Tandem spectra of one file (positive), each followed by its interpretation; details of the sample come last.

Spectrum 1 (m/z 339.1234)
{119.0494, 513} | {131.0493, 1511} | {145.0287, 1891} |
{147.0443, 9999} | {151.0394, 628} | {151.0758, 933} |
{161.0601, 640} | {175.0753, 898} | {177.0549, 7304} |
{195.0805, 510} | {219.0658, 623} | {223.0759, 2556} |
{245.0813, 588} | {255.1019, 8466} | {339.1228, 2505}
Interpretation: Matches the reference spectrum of Demethoxycurcumin. Formula C20H18O5, ion [M+H]+, structure Oc1ccc(C=CC(=O)CC(=O)C=Cc2ccc(O)c(OC)c2)cc1. Compound class: Phenylpropanoids and polyketides > Diarylheptanoids. RT 8.2 min.
Fragment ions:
119.0494 C8H7O+ from *C=Cc1ccc(O)cc1
131.0493 C9H7O+
145.0287 C9H5O2+
147.0443 C9H7O2+ coumaroyl acylium
151.0394 C8H7O3+
151.0758 C9H11O2+
161.0601 C10H9O2+ from *CC(=O)C=Cc1ccc(O)cc1
175.0753 C11H11O2+
177.0549 C10H9O3+ feruloyl acylium
195.0805 C14H11O+
219.0658 C12H11O4+ from *C(=O)CC(=O)C=Cc1ccc(O)c(OC)c1
223.0759 C15H11O2+
255.1019 C16H15O3+
339.1228 C20H19O5+ (precursor)

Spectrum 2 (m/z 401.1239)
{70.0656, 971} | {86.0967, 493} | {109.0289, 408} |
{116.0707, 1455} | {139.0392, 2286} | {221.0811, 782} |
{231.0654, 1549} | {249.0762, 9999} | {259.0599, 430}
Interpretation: Likely formula C21H20O8 ([M+H]+, ion C21H21O8+). Estimated probability 0.96. RT 6.4 min.
Fragment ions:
109.0289 C6H5O2+
139.0392 C7H7O3+
221.0811 C12H13O4+
231.0654 C13H11O4+
249.0762 C13H13O5+
259.0599 C14H11O5+

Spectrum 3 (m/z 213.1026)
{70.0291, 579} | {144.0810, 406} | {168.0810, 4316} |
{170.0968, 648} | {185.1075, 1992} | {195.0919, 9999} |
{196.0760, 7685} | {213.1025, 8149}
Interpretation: Likely formula C13H12N2O ([M+H]+, ion C13H13N2O+). Estimated probability 0.86. RT 6.5 min.
Fragment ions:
70.0291 C3H4NO+
144.0810 C10H10N+
168.0810 C12H10N+
170.0968 C12H12N+
185.1075 C12H13N2+
195.0919 C13H11N2+
196.0760 C13H10NO+
213.1025 C13H13N2O+ (precursor)
Candidates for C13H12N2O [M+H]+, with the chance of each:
2-(1H-indol-3-yl)-2,3-dihydro-1H-pyridin-4-one, O=C1C=CNC(c2c[nH]c3ccccc23)C1, p=6%
1-(4,9-dihydro-3H-pyrido[3,4-b]indol-1-yl)ethanone, CC(=O)C1=NCCc2c1[nH]c1ccccc21, p=4%
not listed, p=90%

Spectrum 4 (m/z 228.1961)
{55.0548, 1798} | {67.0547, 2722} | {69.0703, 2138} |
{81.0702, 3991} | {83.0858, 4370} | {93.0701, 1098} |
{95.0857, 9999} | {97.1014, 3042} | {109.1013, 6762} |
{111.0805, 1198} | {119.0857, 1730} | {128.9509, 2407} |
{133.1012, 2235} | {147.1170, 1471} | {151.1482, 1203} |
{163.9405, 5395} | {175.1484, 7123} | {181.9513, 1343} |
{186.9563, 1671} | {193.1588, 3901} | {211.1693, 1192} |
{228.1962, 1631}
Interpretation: Ion formula C13H26NO2+; adduct and structure open. Likely class: Fatty Acyls. Estimated probability 1.00. RT 8.8 min.
Fragment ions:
55.0548 C4H7+
67.0547 C5H7+
69.0703 C5H9+
81.0702 C6H9+
83.0858 C6H11+
93.0701 C7H9+
95.0857 C7H11+
97.1014 C7H13+
109.1013 C8H13+
111.0805 C7H11O+
119.0857 C9H11+
133.1012 C10H13+
147.1170 C11H15+
151.1482 C11H19+
175.1484 C13H19+
193.1588 C13H21O+
211.1693 C13H23O2+
228.1962 C13H26NO2+ (precursor)

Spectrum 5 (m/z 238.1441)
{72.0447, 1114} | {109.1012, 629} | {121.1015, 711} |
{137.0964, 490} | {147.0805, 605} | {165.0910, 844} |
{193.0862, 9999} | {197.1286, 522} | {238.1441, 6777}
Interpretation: Likely formula C13H19NO3 ([M+H]+, ion C13H20NO3+). Estimated probability 0.91. RT 8.0 min.
Fragment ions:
72.0447 C3H6NO+
109.1012 C8H13+
121.1015 C9H13+
137.0964 C9H13O+
147.0805 C10H11O+
165.0910 C10H13O2+
193.0862 C11H13O3+
238.1441 C13H20NO3+ (precursor)
Candidates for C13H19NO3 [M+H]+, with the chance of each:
CC1=C(C(=O)N(C)C)C2(CCCCC2)OC1=O, p=11%
not listed, p=89%

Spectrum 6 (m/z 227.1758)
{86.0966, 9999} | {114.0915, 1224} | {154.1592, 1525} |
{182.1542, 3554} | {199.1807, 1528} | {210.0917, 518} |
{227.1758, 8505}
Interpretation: Ion formula C12H23N2O2+; adduct and structure open. Likely class: Carboxylic acids and derivatives. Estimated probability 1.00. RT 6.4 min.
Fragment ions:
86.0966 C5H12N+
114.0915 C6H12NO+
154.1592 C10H20N+
182.1542 C11H20NO+
199.1807 C11H23N2O+
227.1758 C12H23N2O2+ (precursor)

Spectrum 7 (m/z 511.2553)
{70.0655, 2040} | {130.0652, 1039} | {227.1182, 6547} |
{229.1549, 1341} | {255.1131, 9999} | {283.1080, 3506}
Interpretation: Likely formula C27H34N4O6 ([M+H]+, ion C27H35N4O6+). Estimated probability 0.96. RT 7.6 min.
Fragment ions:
70.0655 C4H8N+
130.0652 C9H8N+
227.1182 C14H15N2O+
229.1549 C11H21N2O3+
255.1131 C15H15N2O2+
283.1080 C16H15N2O3+

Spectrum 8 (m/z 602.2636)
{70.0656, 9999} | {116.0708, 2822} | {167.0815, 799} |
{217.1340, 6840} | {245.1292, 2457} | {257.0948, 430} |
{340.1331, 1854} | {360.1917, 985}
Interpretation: Likely formula C29H39N5O7S ([M+H]+, ion C29H40N5O7S+). Likely class: Polypeptides. Estimated probability 0.99. RT 6.7 min.
Fragment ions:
70.0656 C4H8N+
116.0708 C5H10NO2+
167.0815 C8H11N2O2+
217.1340 C13H17N2O+
245.1292 C14H17N2O2+
340.1331 C15H22N3O4S+
Candidates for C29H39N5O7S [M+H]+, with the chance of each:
CSCCC(NC(=O)C1CCC(=O)N1)C(=O)N1CCCC1C(=O)NC(Cc1ccccc1)C(=O)N1CCCC1C(=O)O (in silico), p=21%
not listed, p=79%

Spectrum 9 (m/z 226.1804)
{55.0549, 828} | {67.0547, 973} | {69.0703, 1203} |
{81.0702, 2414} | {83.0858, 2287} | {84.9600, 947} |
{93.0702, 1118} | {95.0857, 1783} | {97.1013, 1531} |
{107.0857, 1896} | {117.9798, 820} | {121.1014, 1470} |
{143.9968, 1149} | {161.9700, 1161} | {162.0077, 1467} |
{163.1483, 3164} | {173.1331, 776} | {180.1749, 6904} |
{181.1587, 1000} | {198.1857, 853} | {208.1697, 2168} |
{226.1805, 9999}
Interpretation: Ion formula C13H24NO2+; adduct and structure open. Estimated probability 1.00. RT 8.1 min.
Fragment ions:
55.0549 C4H7+
67.0547 C5H7+
69.0703 C5H9+
81.0702 C6H9+
83.0858 C6H11+
93.0702 C7H9+
95.0857 C7H11+
97.1013 C7H13+
107.0857 C8H11+
121.1014 C9H13+
163.1483 C12H19+
173.1331 C13H17+
180.1749 C12H22N+
181.1587 C12H21O+
198.1857 C12H24NO+
208.1697 C13H22NO+
226.1805 C13H24NO2+ (precursor)

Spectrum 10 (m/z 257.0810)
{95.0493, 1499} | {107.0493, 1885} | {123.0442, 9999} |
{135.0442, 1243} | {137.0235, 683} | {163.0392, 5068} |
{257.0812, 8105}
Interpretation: C15H12O4, seen as [M+H]+. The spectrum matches Dihydrodaidzein, O=C1c2ccc(O)cc2OCC1c1ccc(O)cc1 (MSI level 2). Belongs to Phenylpropanoids and polyketides > Isoflavonoids. RT 6.9 min.
Fragment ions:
95.0493 C6H7O+ from *c1ccc(O)cc1
107.0493 C7H7O+
123.0442 C7H7O2+
135.0442 C8H7O2+
137.0235 C7H5O3+
163.0392 C9H7O3+ from *C1COc2cc(O)ccc2C1=O
257.0812 C15H13O4+ (precursor)

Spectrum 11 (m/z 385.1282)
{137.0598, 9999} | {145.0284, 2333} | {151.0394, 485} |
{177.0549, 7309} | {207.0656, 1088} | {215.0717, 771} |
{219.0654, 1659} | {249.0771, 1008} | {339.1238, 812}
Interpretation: Likely formula C21H20O7 ([M+H]+, ion C21H21O7+). Estimated probability 0.99. RT 7.5 min.
Fragment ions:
137.0598 C8H9O2+
145.0284 C9H5O2+
151.0394 C8H7O3+
177.0549 C10H9O3+
207.0656 C11H11O4+
219.0654 C12H11O4+
249.0771 C13H13O5+
339.1238 C20H19O5+

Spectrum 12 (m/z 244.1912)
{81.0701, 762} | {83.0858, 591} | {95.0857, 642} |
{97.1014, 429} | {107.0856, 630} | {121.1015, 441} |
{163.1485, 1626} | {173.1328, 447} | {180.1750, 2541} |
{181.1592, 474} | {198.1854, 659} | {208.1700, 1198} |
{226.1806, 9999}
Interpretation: Likely formula C13H25NO3 ([M+H]+, ion C13H26NO3+). Likely class: Fatty Acyls. Estimated probability 0.99. RT 8.1 min.
Fragment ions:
81.0701 C6H9+
83.0858 C6H11+
95.0857 C7H11+
97.1014 C7H13+
107.0856 C8H11+
121.1015 C9H13+
163.1485 C12H19+
173.1328 C13H17+
180.1750 C12H22N+
181.1592 C12H21O+
198.1854 C12H24NO+
208.1700 C13H22NO+
226.1806 C13H24NO2+
Candidates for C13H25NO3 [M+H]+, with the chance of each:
13-amino-13-oxotridecanoic acid, NC(=O)CCCCCCCCCCCC(=O)O (in silico), p=21%
not listed, p=79%

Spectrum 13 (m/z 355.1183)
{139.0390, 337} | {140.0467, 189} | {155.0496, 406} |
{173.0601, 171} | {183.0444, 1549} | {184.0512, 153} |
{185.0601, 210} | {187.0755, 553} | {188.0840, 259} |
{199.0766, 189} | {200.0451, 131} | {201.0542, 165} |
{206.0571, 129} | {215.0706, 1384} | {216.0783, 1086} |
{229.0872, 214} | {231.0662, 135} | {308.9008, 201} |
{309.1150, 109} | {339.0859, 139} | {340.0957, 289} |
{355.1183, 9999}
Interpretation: Likely formula C20H18O6 ([M+H]+, ion C20H19O6+). Estimated probability 0.94. RT 8.1 min.
Fragment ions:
139.0390 C7H7O3+
140.0467 C7H8O3+•
155.0496 C11H7O+
173.0601 C11H9O2+
183.0444 C12H7O2+
185.0601 C12H9O2+
187.0755 C12H11O2+
188.0840 C12H12O2+•
199.0766 C13H11O2+
201.0542 C12H9O3+
215.0706 C13H11O3+
216.0783 C13H12O3+•
229.0872 C14H13O3+
231.0662 C13H11O4+
339.0859 C19H15O6+
340.0957 C19H16O6+•
355.1183 C20H19O6+ (precursor)

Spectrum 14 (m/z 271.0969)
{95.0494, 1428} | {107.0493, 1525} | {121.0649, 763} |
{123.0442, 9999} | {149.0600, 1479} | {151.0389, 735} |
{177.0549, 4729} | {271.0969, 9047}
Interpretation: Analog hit: Dihydrodaidzein | O=C1c2ccc(O)cc2OCC1c1ccc(O)cc1 | [M+H]+ | delta +14.0157 | +CH2. That gives C16H14O4 ([M+H]+). Suggests one more CH2 (methylated form or homolog). The scaffold is a hypothesis. RT 8.6 min.
Fragment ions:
95.0494 C6H7O+
107.0493 C7H7O+
121.0649 C8H9O+
123.0442 C7H7O2+
149.0600 C9H9O2+
151.0389 C8H7O3+
177.0549 C10H9O3+
271.0969 C16H15O4+ (precursor)

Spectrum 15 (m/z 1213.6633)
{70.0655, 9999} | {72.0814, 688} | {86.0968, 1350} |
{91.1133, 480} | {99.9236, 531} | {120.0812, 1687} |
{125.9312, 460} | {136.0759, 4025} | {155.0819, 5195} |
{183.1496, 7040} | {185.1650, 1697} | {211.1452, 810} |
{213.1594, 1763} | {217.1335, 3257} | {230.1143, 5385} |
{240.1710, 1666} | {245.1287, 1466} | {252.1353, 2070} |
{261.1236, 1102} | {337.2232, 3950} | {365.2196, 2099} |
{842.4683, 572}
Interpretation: Likely formula C61H88N12O14 ([M+H]+, ion C61H89N12O14+). Estimated probability 0.98. RT 6.4 min.
Fragment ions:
70.0655 C4H8N+
72.0814 C4H10N+
86.0968 C5H12N+
120.0812 C8H10N+
136.0759 C8H10NO+
155.0819 C7H11N2O2+
183.1496 C10H19N2O+
185.1650 C10H21N2O+
211.1452 C11H19N2O2+
213.1594 C11H21N2O2+
217.1335 C13H17N2O+
240.1710 C12H22N3O2+
245.1287 C14H17N2O2+
252.1353 C12H18N3O3+
261.1236 C14H17N2O3+
Candidates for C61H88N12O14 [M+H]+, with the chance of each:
CCC(C)C(NC(=O)C1CCCN1C(=O)CNC(=O)C1CCCN1C(=O)C(Cc1ccccc1)NC(=O)C1CCCN1C(=O)C(Cc1ccc(O)cc1)NC(=O)C(NC(=O)C(N)CC(C)C)C(C)C)C(=O)N1CCCC1C(=O)NC(CC(N)=O)C(=O)O, p=49%
not listed, p=51%

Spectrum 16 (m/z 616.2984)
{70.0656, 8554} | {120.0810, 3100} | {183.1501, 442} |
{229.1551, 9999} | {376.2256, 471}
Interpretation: Likely formula C30H41N5O9 ([M+H]+, ion C30H42N5O9+). Estimated probability 0.97. RT 6.6 min.
Fragment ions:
70.0656 C4H8N+
120.0810 C8H10N+
183.1501 C10H19N2O+
229.1551 C11H21N2O3+
Candidates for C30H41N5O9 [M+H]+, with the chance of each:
CCC(C)C(NC(=O)C1CCCN1C(=O)C(Cc1ccccc1)NC(=O)C(CCC(=O)O)NC(=O)C1CCC(=O)N1)C(=O)O (in silico), p=12%
CC(C)CC(NC(=O)C1CCCN1C(=O)C(Cc1ccccc1)NC(=O)C(CCC(=O)O)NC(=O)C1CCC(=O)N1)C(=O)O (in silico), p=9%
not listed, p=79%

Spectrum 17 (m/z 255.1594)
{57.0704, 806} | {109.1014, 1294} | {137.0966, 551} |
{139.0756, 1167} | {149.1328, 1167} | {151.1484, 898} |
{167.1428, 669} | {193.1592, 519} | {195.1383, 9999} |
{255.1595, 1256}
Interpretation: Likely formula C14H22O4 ([M+H]+, ion C14H23O4+). Estimated probability 0.91. RT 8.8 min.
Fragment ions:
57.0704 C4H9+
109.1014 C8H13+
137.0966 C9H13O+
139.0756 C8H11O2+
149.1328 C11H17+
151.1484 C11H19+
167.1428 C11H19O+
193.1592 C13H21O+
195.1383 C12H19O2+
255.1595 C14H23O4+ (precursor)

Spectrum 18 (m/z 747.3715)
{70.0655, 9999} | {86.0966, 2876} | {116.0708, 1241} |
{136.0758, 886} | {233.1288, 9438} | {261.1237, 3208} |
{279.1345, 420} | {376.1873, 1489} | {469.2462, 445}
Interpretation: Likely formula C39H50N6O9 ([M+H]+, ion C39H51N6O9+). Likely class: Polypeptides. Estimated probability 0.98. RT 7.3 min.
Fragment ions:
70.0655 C4H8N+
86.0966 C5H12N+
116.0708 C5H10NO2+
136.0758 C8H10NO+
233.1288 C13H17N2O2+
261.1237 C14H17N2O3+
279.1345 C14H19N2O4+
376.1873 C19H26N3O5+
469.2462 C25H33N4O5+
Candidates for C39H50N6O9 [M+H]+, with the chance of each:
CC(C)CC(NC(=O)C(Cc1ccccc1)NC(=O)C1CCC(=O)N1)C(=O)N1CCCC1C(=O)NC(Cc1ccc(O)cc1)C(=O)N1CCCC1C(=O)O (in silico), p=10%
not listed, p=90%

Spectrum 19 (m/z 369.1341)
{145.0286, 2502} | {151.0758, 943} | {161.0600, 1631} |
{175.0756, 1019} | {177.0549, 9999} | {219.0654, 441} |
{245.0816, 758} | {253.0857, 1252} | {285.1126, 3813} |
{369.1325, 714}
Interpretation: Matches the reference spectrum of curcumin. Formula C21H20O6, ion [M+H]+, structure COc1cc(C=CC(=O)CC(=O)C=Cc2ccc(O)c(OC)c2)ccc1O. Could also be COc1cc(C=CC(=O)C=C(O)C=Cc2ccc(O)c(OC)c2)ccc1O. (Phenylpropanoids and polyketides > Diarylheptanoids). RT 8.4 min.
Fragment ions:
145.0286 C9H5O2+
151.0758 C9H11O2+
161.0600 C10H9O2+
175.0756 C11H11O2+
177.0549 C10H9O3+
219.0654 C12H11O4+
245.0816 C14H13O4+
253.0857 C16H13O3+
285.1126 C17H17O4+
369.1325 C21H21O6+ (precursor)

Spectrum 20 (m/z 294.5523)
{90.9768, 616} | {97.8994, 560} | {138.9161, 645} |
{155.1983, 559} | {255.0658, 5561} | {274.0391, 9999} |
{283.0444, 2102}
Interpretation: No confident match or formula. RT 6.9 min.

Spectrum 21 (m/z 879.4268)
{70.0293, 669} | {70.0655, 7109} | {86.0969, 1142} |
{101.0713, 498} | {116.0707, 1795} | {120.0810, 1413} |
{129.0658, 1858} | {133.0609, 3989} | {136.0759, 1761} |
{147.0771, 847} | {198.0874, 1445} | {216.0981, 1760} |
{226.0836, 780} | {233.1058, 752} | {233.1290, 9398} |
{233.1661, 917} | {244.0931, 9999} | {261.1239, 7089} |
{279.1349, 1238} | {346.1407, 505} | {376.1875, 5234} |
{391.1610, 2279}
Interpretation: Likely formula C43H58N8O12 ([M+H]+, ion C43H59N8O12+). Estimated probability 0.99. RT 6.2 min.
Fragment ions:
70.0293 C3H4NO+
70.0655 C4H8N+
86.0969 C5H12N+
101.0713 C4H9N2O+
116.0707 C5H10NO2+
120.0810 C8H10N+
129.0658 C5H9N2O2+
133.0609 C4H9N2O3+
136.0759 C8H10NO+
147.0771 C5H11N2O3+
198.0874 C8H12N3O3+
216.0981 C8H14N3O4+
226.0836 C10H8N7+
233.1290 C13H17N2O2+
233.1661 C14H21N2O+
244.0931 C9H14N3O5+
261.1239 C14H17N2O3+

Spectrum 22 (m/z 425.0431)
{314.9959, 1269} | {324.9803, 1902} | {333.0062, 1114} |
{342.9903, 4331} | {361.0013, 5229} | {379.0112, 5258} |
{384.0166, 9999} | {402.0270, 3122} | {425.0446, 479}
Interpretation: Unassigned. RT 7.0 min.

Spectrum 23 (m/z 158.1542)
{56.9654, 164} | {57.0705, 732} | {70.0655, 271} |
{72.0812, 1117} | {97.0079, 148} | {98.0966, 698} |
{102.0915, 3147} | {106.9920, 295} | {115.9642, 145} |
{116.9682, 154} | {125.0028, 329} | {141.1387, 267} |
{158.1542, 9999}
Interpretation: Likely formula C9H19NO ([M+H]+, ion C9H20NO+). Estimated probability 0.99. RT 8.3 min.
Fragment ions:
57.0705 C4H9+
70.0655 C4H8N+
72.0812 C4H10N+
98.0966 C6H12N+
102.0915 C5H12NO+
158.1542 C9H20NO+ (precursor)
Candidates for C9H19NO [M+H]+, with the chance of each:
N,N-dibutylformamide, CCCCN(C=O)CCCC, p=14%
3-methyl-N-(2-methylpropyl)butanamide, CC(C)CNC(=O)CC(C)C, p=4%
not listed, p=82%

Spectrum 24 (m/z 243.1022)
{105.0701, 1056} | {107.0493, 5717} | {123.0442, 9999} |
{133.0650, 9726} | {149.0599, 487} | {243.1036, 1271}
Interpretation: Putatively Equol (C15H14O3, [M+H]+): Oc1ccc(C2COc3cc(O)ccc3C2)cc1. Belongs to Phenylpropanoids and polyketides > Isoflavonoids. RT 7.9 min.
Fragment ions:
105.0701 C8H9+
107.0493 C7H7O+ hydroxybenzyl
123.0442 C7H7O2+
133.0650 C9H9O+
149.0599 C9H9O2+ from *C1COc2cc(O)ccc2C1
243.1036 C15H15O3+ (precursor)

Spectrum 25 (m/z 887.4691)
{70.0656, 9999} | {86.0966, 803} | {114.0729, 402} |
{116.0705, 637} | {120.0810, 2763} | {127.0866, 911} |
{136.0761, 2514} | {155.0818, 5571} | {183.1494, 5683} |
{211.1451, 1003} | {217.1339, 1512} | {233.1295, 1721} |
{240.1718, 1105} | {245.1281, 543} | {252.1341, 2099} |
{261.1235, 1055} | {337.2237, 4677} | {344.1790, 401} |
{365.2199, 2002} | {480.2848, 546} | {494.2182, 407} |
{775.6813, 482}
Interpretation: Likely formula C46H62N8O10 ([M+H]+, ion C46H63N8O10+). Likely class: Carboxylic acids and derivatives. Estimated probability 0.97. RT 6.2 min.
Fragment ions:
70.0656 C4H8N+
86.0966 C5H12N+
116.0705 C5H10NO2+
120.0810 C8H10N+
127.0866 C6H11N2O+
136.0761 C8H10NO+
155.0818 C7H11N2O2+
183.1494 C10H19N2O+
211.1451 C11H19N2O2+
217.1339 C13H17N2O+
233.1295 C13H17N2O2+
240.1718 C12H22N3O2+
245.1281 C14H17N2O2+
252.1341 C12H18N3O3+
261.1235 C14H17N2O3+
344.1790 C10H26N5O8+
Candidates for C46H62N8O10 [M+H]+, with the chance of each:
CCC(C)C(NC(=O)C1CCCN1C(=O)CNC(=O)C1CCCN1C(=O)C(Cc1ccccc1)NC(=O)C1CCCN1C(=O)C(N)Cc1ccc(O)cc1)C(=O)N1CCCC1C(=O)O, p=49%
CC(C)CC(NC(=O)C1CCCN1C(=O)CNC(=O)C1CCCN1C(=O)C(Cc1ccccc1)NC(=O)C1CCCN1C(=O)C(N)Cc1ccc(O)cc1)C(=O)N1CCCC1C(=O)O (in silico), p=4%
not listed, p=47%

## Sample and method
Organism: Bifidobacterium kashiwanohense
Mass spectrometer: Q Exactive
Extract: methanol-water (1:1)
Setting: anaerobic culture
Method: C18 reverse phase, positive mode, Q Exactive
Time: 120 h
Medium: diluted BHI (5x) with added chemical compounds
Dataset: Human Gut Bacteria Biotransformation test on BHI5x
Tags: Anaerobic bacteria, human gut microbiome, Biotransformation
